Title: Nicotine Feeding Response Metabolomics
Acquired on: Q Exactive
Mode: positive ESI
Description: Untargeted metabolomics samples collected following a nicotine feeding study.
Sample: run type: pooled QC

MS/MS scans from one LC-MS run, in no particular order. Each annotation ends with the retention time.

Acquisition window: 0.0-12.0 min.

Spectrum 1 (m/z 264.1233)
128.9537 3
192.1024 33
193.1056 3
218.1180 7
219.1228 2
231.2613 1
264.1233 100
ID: Ion formula C14H18NO4+; adduct and structure open. (p = 0.99). RT 0.9 min.
Annotated peaks: m/z 192.1024 C11H14NO2+ (C3H4O2 lost) | m/z 218.1180 C13H16NO2+ (CH2O2 lost) | m/z 264.1233 C14H18NO4+ (precursor)

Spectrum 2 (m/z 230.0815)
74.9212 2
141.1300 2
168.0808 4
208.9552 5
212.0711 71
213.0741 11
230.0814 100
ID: Ion C13H12NO3+, likely [M+H]+ of C13H11NO3; structure open. (p = 0.97). RT 1.1 min.
Annotated peaks: m/z 168.0808 C12H10N+ (CH2O3 lost) | m/z 212.0711 C13H10NO2+ (H2O lost) | m/z 230.0814 C13H12NO3+ (precursor)

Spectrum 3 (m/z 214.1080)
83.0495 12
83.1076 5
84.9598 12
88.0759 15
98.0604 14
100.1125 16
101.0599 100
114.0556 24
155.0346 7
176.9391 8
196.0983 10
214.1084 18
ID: Ion C10H16NO4+, likely [M+H]+ of C10H15NO4; structure open. (p = 0.86). RT 1.6 min.
Annotated peaks: m/z 83.0495 C5H7O+ | m/z 88.0759 C4H10NO+ | m/z 98.0604 C5H8NO+ | m/z 100.1125 C6H14N+ | m/z 101.0599 C5H9O2+ | m/z 114.0556 C5H8NO2+ | m/z 155.0346 C7H7O4+ (C3H9N lost) | m/z 196.0983 C10H14NO3+ (H2O lost) | m/z 214.1084 C10H16NO4+ (precursor)

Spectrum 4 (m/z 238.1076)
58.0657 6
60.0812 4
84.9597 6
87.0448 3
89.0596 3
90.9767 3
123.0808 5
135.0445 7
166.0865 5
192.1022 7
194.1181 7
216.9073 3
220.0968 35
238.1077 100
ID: Ion formula C12H16NO4+; adduct and structure open. (p = 0.98). RT 0.8 min.
Annotated peaks: m/z 58.0657 C3H8N+ | m/z 60.0812 C3H10N+ | m/z 87.0448 C4H7O2+ | m/z 89.0596 C4H9O2+ | m/z 123.0808 C8H11O+ | m/z 135.0445 C8H7O2+ | m/z 166.0865 C9H12NO2+ (C3H4O2 lost) | m/z 192.1022 C11H14NO2+ (CH2O2 lost) | m/z 194.1181 C11H16NO2+ (CO2 lost) | m/z 220.0968 C12H14NO3+ (H2O lost) | m/z 238.1077 C12H16NO4+ (precursor)

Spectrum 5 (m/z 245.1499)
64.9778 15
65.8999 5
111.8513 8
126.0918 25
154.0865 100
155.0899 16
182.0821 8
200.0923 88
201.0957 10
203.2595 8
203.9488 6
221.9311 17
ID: Ion formula C11H21N2O4+; adduct and structure open. (p = 0.99). RT 2.0 min.
Annotated peaks: m/z 126.0918 C7H12NO+ | m/z 154.0865 C8H12NO2+ (C3H9NO2 lost) | m/z 182.0821 C9H12NO3+ (C2H9NO lost) | m/z 200.0923 C9H14NO4+ (C2H7N lost)
